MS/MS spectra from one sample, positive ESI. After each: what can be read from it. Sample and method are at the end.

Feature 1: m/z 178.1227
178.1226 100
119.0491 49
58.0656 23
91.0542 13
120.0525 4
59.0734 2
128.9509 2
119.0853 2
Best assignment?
Composition C11H16NO+; not identified further. Class: Benzene and substituted derivatives. tR 1.9 min.
Peak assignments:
- 178.1226 = C11H16NO+ (precursor)
- 119.0491 = C8H7O+ loss of C3H9N
- 91.0542 = C7H7+ loss of C4H9NO
- 58.0656 = C3H8N+
Candidates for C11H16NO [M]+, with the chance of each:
- (3-formylphenyl)methyl-trimethylazanium, C[N+](C)(C)Cc1cccc(C=O)c1: 34%
- (2-formylphenyl)methyl-trimethylazanium, C[N+](C)(C)Cc1ccccc1C=O: 27%
- trimethyl(phenacyl)azanium, C[N+](C)(C)CC(=O)c1ccccc1: 16%
- (4-formylphenyl)methyl-trimethylazanium, C[N+](C)(C)Cc1ccc(C=O)cc1: 4%
- other: 19%

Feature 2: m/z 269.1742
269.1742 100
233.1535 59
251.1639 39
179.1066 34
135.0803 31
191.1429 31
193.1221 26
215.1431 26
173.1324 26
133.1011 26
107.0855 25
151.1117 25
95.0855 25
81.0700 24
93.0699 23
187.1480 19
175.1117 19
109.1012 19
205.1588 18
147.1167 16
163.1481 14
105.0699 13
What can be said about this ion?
C15H25O4+; most likely C15H24O4 as [M+H]+. No structure assigned. tR 1.9 min.
Peak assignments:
- 269.1742 = C15H25O4+ (precursor)
- 251.1639 = C15H23O3+ loss of H2O
- 233.1535 = C15H21O2+ loss of 2 H2O
- 215.1431 = C15H19O+ loss of 3 H2O
- 205.1588 = C14H21O+ loss of CH2O2 + H2O
- 193.1221 = C12H17O2+ loss of C3H8O2
- 191.1429 = C13H19O+ loss of C2H6O3
- 187.1480 = C14H19+ loss of CH6O4
- 179.1066 = C11H15O2+ loss of C4H10O2
- 175.1117 = C12H15O+ loss of C3H10O3
- 173.1324 = C13H17+ loss of C2H8O4
- 163.1481 = C12H19+
- 151.1117 = C10H15O+
- 147.1167 = C11H15+
- 135.0803 = C9H11O+
- 133.1011 = C10H13+
- 109.1012 = C8H13+
- 107.0855 = C8H11+
- 105.0699 = C8H9+
- 95.0855 = C7H11+
- 93.0699 = C7H9+
- 81.0700 = C6H9+
Candidates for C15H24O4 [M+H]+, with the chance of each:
- Deoxydihydro-artemisinin, CC1CCC2C(C)C(O)OC3OC4(C)CCC1C32O4: 10%
- CC1CCC2C(C)COC3OC4(C)CCC1C32OO4: 3%
- other: 87%

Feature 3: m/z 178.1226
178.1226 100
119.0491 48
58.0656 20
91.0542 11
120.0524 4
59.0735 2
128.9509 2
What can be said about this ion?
Composition C11H16NO+; not identified further. tR 2.1 min.
Peak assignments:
- 178.1226 = C11H16NO+ (precursor)
- 119.0491 = C8H7O+ loss of C3H9N
- 91.0542 = C7H7+ loss of C4H9NO
- 58.0656 = C3H8N+
Candidates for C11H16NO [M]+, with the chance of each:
- (3-formylphenyl)methyl-trimethylazanium, C[N+](C)(C)Cc1cccc(C=O)c1: 34%
- (2-formylphenyl)methyl-trimethylazanium, C[N+](C)(C)Cc1ccccc1C=O: 27%
- trimethyl(phenacyl)azanium, C[N+](C)(C)CC(=O)c1ccccc1: 16%
- (4-formylphenyl)methyl-trimethylazanium, C[N+](C)(C)Cc1ccc(C=O)cc1: 4%
- other: 19%

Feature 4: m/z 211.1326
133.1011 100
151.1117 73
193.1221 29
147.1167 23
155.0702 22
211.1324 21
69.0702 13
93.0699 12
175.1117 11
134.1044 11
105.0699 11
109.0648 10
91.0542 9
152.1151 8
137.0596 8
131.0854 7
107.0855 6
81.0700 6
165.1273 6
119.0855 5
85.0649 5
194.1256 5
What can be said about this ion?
Jasmonic acid, C12H18O3, [M+H]+, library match (level 2). SMILES CCC=CCC1C(=O)CCC1CC(=O)O. tR 2.2 min.
Peak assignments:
- 211.1324 = C12H19O3+ (precursor)
- 193.1221 = C12H17O2+ loss of H2O
- 175.1117 = C12H15O+ loss of 2 H2O
- 165.1273 = C11H17O+ loss of CH2O2
- 155.0702 = C8H11O3+ (*CC1C(=O)CCC1CC(=O)O)
- 151.1117 = C10H15O+ (*C1CCC(=O)C1CC=CCC)
- 147.1167 = C11H15+ loss of CH2O2 + H2O
- 137.0596 = C8H9O2+ loss of C4H10O
- 133.1011 = C10H13+ loss of C2H6O3
- 131.0854 = C10H11+ loss of C2H8O3
- 119.0855 = C9H11+ loss of C3H8O3
- 109.0648 = C7H9O+
- 107.0855 = C8H11+
- 105.0699 = C8H9+
- 93.0699 = C7H9+
- 91.0542 = C7H7+
- 85.0649 = C5H9O+
- 81.0700 = C6H9+
- 69.0702 = C5H9+ (*CC=CCC)

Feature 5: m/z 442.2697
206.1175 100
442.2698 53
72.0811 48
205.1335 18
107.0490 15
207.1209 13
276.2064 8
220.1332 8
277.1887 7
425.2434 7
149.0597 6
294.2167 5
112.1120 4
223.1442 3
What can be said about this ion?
C25H36N3O4+; most likely C25H35N3O4 as [M+H]+. No structure assigned. Class: Phenols. tR 2.3 min.
Peak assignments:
- 442.2698 = C25H36N3O4+ (precursor)
- 425.2434 = C25H33N2O4+ loss of NH3
- 294.2167 = C16H28N3O2+
- 276.2064 = C16H26N3O+
- 220.1332 = C13H18NO2+
- 206.1175 = C12H16NO2+
- 205.1335 = C12H17N2O+
- 149.0597 = C9H9O2+
- 107.0490 = C7H7O+
- 72.0811 = C4H10N+
Candidates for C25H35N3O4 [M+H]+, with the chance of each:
- NCCCCN(CCCNC(=O)CCc1ccc(O)cc1)C(=O)CCc1ccc(O)cc1 (in silico): 17%
- O=C(CCc1ccc(O)cc1)NCCCCNCCCNC(=O)CCc1ccc(O)cc1 (in silico): 3%
- other: 80%

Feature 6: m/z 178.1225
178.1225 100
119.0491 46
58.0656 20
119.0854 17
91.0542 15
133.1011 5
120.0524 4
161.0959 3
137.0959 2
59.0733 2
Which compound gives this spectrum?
Composition C11H16NO+; not identified further. tR 2.3 min.
Peak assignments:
- 178.1225 = C11H16NO+ (precursor)
- 161.0959 = C11H13O+ loss of NH3
- 137.0959 = C9H13O+ loss of C2H3N
- 133.1011 = C10H13+ loss of CH3NO
- 119.0854 = C9H11+ loss of C2H5NO
- 119.0491 = C8H7O+ loss of C3H9N
- 91.0542 = C7H7+ loss of C4H9NO
- 58.0656 = C3H8N+
Candidates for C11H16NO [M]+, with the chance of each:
- (3-formylphenyl)methyl-trimethylazanium, C[N+](C)(C)Cc1cccc(C=O)c1: 8%
- (2-formylphenyl)methyl-trimethylazanium, C[N+](C)(C)Cc1ccccc1C=O: 5%
- other: 87%

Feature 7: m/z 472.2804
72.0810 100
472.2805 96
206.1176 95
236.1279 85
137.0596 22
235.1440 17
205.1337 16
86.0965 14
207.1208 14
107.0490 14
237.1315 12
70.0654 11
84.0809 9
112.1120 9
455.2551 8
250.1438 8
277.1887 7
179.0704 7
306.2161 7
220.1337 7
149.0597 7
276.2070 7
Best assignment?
C26H38N3O5+; most likely C26H37N3O5 as [M+H]+. No structure assigned. Class: Phenols. tR 2.3 min.
Peak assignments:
- 472.2805 = C26H38N3O5+ (precursor)
- 455.2551 = C26H35N2O5+ loss of NH3
- 306.2161 = C17H28N3O2+
- 276.2070 = C16H26N3O+
- 250.1438 = C14H20NO3+
- 236.1279 = C13H18NO3+
- 235.1440 = C13H19N2O2+
- 220.1337 = C13H18NO2+
- 206.1176 = C12H16NO2+
- 205.1337 = C12H17N2O+
- 179.0704 = C10H11O3+
- 149.0597 = C9H9O2+
- 137.0596 = C8H9O2+
- 112.1120 = C7H14N+
- 107.0490 = C7H7O+
- 86.0965 = C5H12N+
- 84.0809 = C5H10N+
- 72.0810 = C4H10N+
- 70.0654 = C4H8N+
Candidates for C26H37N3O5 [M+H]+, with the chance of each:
- COc1cc(CCC(=O)NCCCN(CCCCN)C(=O)CCc2ccc(O)cc2)ccc1O (in silico): 12%
- COc1cc(CCC(=O)N(CCCCN)CCCNC(=O)CCc2ccc(O)cc2)ccc1O (in silico): 5%
- other: 83%

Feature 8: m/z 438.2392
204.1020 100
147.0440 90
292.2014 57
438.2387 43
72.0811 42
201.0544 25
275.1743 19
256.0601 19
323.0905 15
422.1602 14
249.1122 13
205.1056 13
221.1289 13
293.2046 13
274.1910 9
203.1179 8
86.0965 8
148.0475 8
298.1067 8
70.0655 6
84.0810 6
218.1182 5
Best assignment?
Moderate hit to Dicoumaroyl Spermidine, O=C(C=Cc1ccc(O)cc1)NCCCCNCCCNC(=O)C=Cc1ccc(O)cc1; C25H31N3O4 as [M+H]+. The formula is firmer than the structure. Belongs to Benzenoids > Benzene and substituted derivatives. tR 2.5 min.
Peak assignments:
- 438.2387 = C25H32N3O4+ (precursor)
- 292.2014 = C16H26N3O2+
- 275.1743 = C16H23N2O2+
- 274.1910 = C16H24N3O+
- 221.1289 = C12H17N2O2+
- 204.1020 = C12H14NO2+
- 203.1179 = C12H15N2O+
- 147.0440 = C9H7O2+
- 72.0811 = C4H10N+

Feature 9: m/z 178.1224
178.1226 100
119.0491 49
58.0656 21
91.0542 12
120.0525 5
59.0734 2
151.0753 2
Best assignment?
Composition C11H16NO+; not identified further. tR 2.5 min.
Peak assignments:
- 178.1226 = C11H16NO+ (precursor)
- 119.0491 = C8H7O+ loss of C3H9N
- 91.0542 = C7H7+ loss of C4H9NO
- 58.0656 = C3H8N+
Candidates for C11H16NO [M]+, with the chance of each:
- (3-formylphenyl)methyl-trimethylazanium, C[N+](C)(C)Cc1cccc(C=O)c1: 34%
- (2-formylphenyl)methyl-trimethylazanium, C[N+](C)(C)Cc1ccccc1C=O: 27%
- trimethyl(phenacyl)azanium, C[N+](C)(C)CC(=O)c1ccccc1: 16%
- (4-formylphenyl)methyl-trimethylazanium, C[N+](C)(C)Cc1ccc(C=O)cc1: 4%
- other: 19%

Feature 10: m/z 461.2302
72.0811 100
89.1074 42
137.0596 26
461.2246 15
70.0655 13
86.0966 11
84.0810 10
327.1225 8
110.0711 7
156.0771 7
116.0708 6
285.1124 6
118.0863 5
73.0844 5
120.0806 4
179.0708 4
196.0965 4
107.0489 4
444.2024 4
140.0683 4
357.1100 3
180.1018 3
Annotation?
Formula C25H34N4O2 ([M+K]+), rings plus double bonds: 11. No structure assigned. tR 2.5 min.
Peak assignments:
- 327.1225 = C15H20KN4O2+
- 156.0771 = C6H10N3O2+
- 137.0596 = C8H9O2+
- 120.0806 = C8H10N+
- 118.0863 = C5H12NO2+
- 116.0708 = C5H10NO2+
- 110.0711 = C5H8N3+
- 89.1074 = C4H13N2+
- 86.0966 = C5H12N+
- 84.0810 = C5H10N+
- 72.0811 = C4H10N+
- 70.0655 = C4H8N+

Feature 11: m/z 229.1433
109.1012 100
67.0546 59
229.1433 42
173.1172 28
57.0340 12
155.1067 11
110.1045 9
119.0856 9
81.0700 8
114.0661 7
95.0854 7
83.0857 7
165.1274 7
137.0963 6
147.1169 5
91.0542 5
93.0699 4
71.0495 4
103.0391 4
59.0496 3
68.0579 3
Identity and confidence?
C12H21O4+; most likely C12H20O4 as [M+H]+. No structure assigned. tR 2.7 min.
Peak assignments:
- 229.1433 = C12H21O4+ (precursor)
- 173.1172 = C9H17O3+ loss of C3H4O
- 165.1274 = C11H17O+ loss of CH2O2 + H2O
- 155.1067 = C9H15O2+ loss of C3H6O2
- 147.1169 = C11H15+ loss of CH6O4
- 137.0963 = C9H13O+ loss of C3H8O3
- 119.0856 = C9H11+
- 109.1012 = C8H13+
- 95.0854 = C7H11+
- 93.0699 = C7H9+
- 91.0542 = C7H7+
- 83.0857 = C6H11+
- 81.0700 = C6H9+
- 67.0546 = C5H7+
- 57.0340 = C3H5O+

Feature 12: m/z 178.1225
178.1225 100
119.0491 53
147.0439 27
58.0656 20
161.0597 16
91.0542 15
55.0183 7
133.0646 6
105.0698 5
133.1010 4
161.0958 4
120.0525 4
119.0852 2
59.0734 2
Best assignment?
Composition C11H16NO+; not identified further. tR 2.7 min.
Peak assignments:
- 178.1225 = C11H16NO+ (precursor)
- 161.0958 = C11H13O+ loss of NH3
- 133.1010 = C10H13+ loss of CH3NO
- 133.0646 = C9H9O+ loss of C2H7N
- 119.0491 = C8H7O+ loss of C3H9N
- 105.0698 = C8H9+ loss of C3H7NO
- 91.0542 = C7H7+ loss of C4H9NO
- 58.0656 = C3H8N+
- 55.0183 = C3H3O+
Candidates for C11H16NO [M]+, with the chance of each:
- (2-formylphenyl)methyl-trimethylazanium, C[N+](C)(C)Cc1ccccc1C=O: 16%
- trimethyl(phenacyl)azanium, C[N+](C)(C)CC(=O)c1ccccc1: 9%
- (3-formylphenyl)methyl-trimethylazanium, C[N+](C)(C)Cc1cccc(C=O)c1: 6%
- other: 69%

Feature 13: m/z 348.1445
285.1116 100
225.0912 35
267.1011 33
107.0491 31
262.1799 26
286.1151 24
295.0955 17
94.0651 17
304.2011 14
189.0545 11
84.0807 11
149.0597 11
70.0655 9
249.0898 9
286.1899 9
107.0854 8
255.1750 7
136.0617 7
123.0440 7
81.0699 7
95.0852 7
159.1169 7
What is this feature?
C18H22NO6+; most likely C18H18O6 as [M+NH4]+. No structure assigned. tR 2.7 min.
Peak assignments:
- 295.0955 = C18H15O4+ loss of 2 H2O + NH3
- 285.1116 = C17H17O4+ loss of CH5NO2
- 267.1011 = C17H15O3+ loss of CH7NO3
- 249.0898 = C17H13O2+ loss of CH9NO4
- 225.0912 = C15H13O2+
- 189.0545 = C11H9O3+
- 159.1169 = C12H15+
- 149.0597 = C9H9O2+
- 123.0440 = C7H7O2+
- 107.0854 = C8H11+
- 107.0491 = C7H7O+
- 95.0852 = C7H11+
- 81.0699 = C6H9+

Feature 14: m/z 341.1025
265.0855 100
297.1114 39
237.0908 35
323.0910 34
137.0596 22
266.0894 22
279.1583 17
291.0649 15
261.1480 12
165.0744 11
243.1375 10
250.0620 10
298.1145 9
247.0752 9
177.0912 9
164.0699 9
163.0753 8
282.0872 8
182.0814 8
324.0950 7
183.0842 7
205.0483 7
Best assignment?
C19H17O6+; most likely C19H16O6 as [M+H]+. No structure assigned. tR 2.8 min.
Peak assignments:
- 323.0910 = C19H15O5+ loss of H2O
- 297.1114 = C18H17O4+ loss of CO2
- 291.0649 = C18H11O4+ loss of CH6O2
- 265.0855 = C17H13O3+ loss of C2H4O3
- 247.0752 = C17H11O2+ loss of C2H6O4
- 237.0908 = C16H13O2+
- 205.0483 = C11H9O4+
- 177.0912 = C11H13O2+
- 163.0753 = C10H11O2+
- 137.0596 = C8H9O2+

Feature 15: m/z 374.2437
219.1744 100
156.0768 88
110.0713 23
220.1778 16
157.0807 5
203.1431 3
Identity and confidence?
C21H32N3O3+; most likely C21H31N3O3 as [M+H]+. No structure assigned. Class: Carboxylic acids and derivatives. tR 2.9 min.
Peak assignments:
- 219.1744 = C15H23O+
- 156.0768 = C6H10N3O2+
- 110.0713 = C5H8N3+
Candidates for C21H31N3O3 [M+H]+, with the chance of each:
- CC(C)(C)c1cc(CNC(Cc2cnc[nH]2)C(=O)O)cc(C(C)(C)C)c1O (in silico): 20%
- other: 80%

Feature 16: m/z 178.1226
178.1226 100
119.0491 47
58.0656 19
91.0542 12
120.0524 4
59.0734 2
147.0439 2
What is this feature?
Composition C11H16NO+; not identified further. Class: Benzene and substituted derivatives. tR 2.9 min.
Peak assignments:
- 178.1226 = C11H16NO+ (precursor)
- 119.0491 = C8H7O+ loss of C3H9N
- 91.0542 = C7H7+ loss of C4H9NO
- 58.0656 = C3H8N+
Candidates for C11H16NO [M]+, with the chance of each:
- (3-formylphenyl)methyl-trimethylazanium, C[N+](C)(C)Cc1cccc(C=O)c1: 34%
- (2-formylphenyl)methyl-trimethylazanium, C[N+](C)(C)Cc1ccccc1C=O: 27%
- trimethyl(phenacyl)azanium, C[N+](C)(C)CC(=O)c1ccccc1: 16%
- (4-formylphenyl)methyl-trimethylazanium, C[N+](C)(C)Cc1ccc(C=O)cc1: 4%
- other: 19%

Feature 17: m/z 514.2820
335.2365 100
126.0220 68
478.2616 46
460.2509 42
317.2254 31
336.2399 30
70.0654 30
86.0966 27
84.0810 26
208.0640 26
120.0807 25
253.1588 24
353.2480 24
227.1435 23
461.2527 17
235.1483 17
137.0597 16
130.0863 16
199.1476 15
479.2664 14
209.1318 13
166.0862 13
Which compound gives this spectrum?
Composition C26H44NO7S+; not identified further. Class: Steroids and steroid derivatives. tR 3.0 min.
Peak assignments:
- 478.2616 = C26H40NO5S+ loss of 2 H2O
- 460.2509 = C26H38NO4S+ loss of 3 H2O
- 353.2480 = C24H33O2+
- 335.2365 = C24H31O+
- 317.2254 = C24H29+
- 253.1588 = C18H21O+
- 235.1483 = C18H19+
- 227.1435 = C16H19O+
- 209.1318 = C16H17+
- 208.0640 = C7H14NO4S+
- 199.1476 = C15H19+
- 166.0862 = C9H12NO2+
- 137.0597 = C8H9O2+
- 130.0863 = C6H12NO2+
- 126.0220 = C2H8NO3S+
- 120.0807 = C8H10N+
- 86.0966 = C5H12N+
- 84.0810 = C5H10N+
- 70.0654 = C4H8N+

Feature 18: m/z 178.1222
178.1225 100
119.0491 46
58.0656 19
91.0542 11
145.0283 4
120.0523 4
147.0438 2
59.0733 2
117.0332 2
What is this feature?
Composition C11H16NO+; not identified further. tR 3.2 min.
Peak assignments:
- 178.1225 = C11H16NO+ (precursor)
- 119.0491 = C8H7O+ loss of C3H9N
- 91.0542 = C7H7+ loss of C4H9NO
- 58.0656 = C3H8N+
Candidates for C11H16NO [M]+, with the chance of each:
- (2-formylphenyl)methyl-trimethylazanium, C[N+](C)(C)Cc1ccccc1C=O: 16%
- trimethyl(phenacyl)azanium, C[N+](C)(C)CC(=O)c1ccccc1: 9%
- (3-formylphenyl)methyl-trimethylazanium, C[N+](C)(C)Cc1cccc(C=O)c1: 6%
- other: 69%

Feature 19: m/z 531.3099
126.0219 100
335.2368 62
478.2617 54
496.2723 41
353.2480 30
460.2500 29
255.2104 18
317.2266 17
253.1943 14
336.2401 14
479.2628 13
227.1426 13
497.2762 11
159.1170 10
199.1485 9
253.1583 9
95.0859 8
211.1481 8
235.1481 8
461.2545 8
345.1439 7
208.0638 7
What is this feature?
Ion formula probably C26H47N2O7S+. Class: Steroids and steroid derivatives. tR 3.3 min.
Peak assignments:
- 496.2723 = C26H42NO6S+ loss of H2O + NH3
- 478.2617 = C26H40NO5S+ loss of 2 H2O + NH3
- 460.2500 = C26H38NO4S+ loss of H9NO3
- 255.2104 = C19H27+
- 253.1943 = C19H25+
- 227.1426 = C16H19O+
- 211.1481 = C16H19+
- 208.0638 = C7H14NO4S+
- 199.1485 = C15H19+
- 159.1170 = C12H15+
- 126.0219 = C2H8NO3S+
- 95.0859 = C7H11+
Candidates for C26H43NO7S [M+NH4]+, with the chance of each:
- CC(CCC(=O)NCCS(=O)(=O)O)C1CCC2C3C(=O)C(O)C4CC(O)CCC4(C)C3CCC12C (in silico): 14%
- other: 86%

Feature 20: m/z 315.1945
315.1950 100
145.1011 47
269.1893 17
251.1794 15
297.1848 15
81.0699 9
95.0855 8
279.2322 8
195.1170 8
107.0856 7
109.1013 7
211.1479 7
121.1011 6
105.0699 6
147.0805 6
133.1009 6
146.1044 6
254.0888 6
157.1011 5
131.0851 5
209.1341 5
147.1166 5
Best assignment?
Composition C20H27O3+; not identified further. tR 3.3 min.
Peak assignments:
- 315.1950 = C20H27O3+ (precursor)
- 297.1848 = C20H25O2+ loss of H2O
- 269.1893 = C19H25O+ loss of CH2O2
- 251.1794 = C19H23+ loss of CH2O2 + H2O
- 211.1479 = C16H19+
- 195.1170 = C15H15+
- 157.1011 = C12H13+
- 147.1166 = C11H15+
- 147.0805 = C10H11O+
- 145.1011 = C11H13+
- 133.1009 = C10H13+
- 131.0851 = C10H11+
- 109.1013 = C8H13+
- 107.0856 = C8H11+
- 105.0699 = C8H9+
- 95.0855 = C7H11+
- 81.0699 = C6H9+

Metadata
Sample origin: Mus musculus
MS platform: Q Exactive
Preparation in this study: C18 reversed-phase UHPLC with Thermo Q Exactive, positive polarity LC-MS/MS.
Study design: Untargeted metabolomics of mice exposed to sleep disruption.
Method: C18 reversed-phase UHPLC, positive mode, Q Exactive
Strain: C57BL/6N
Treatment: sleep disruption (group not specified)
Dataset: ONR MouseStudy
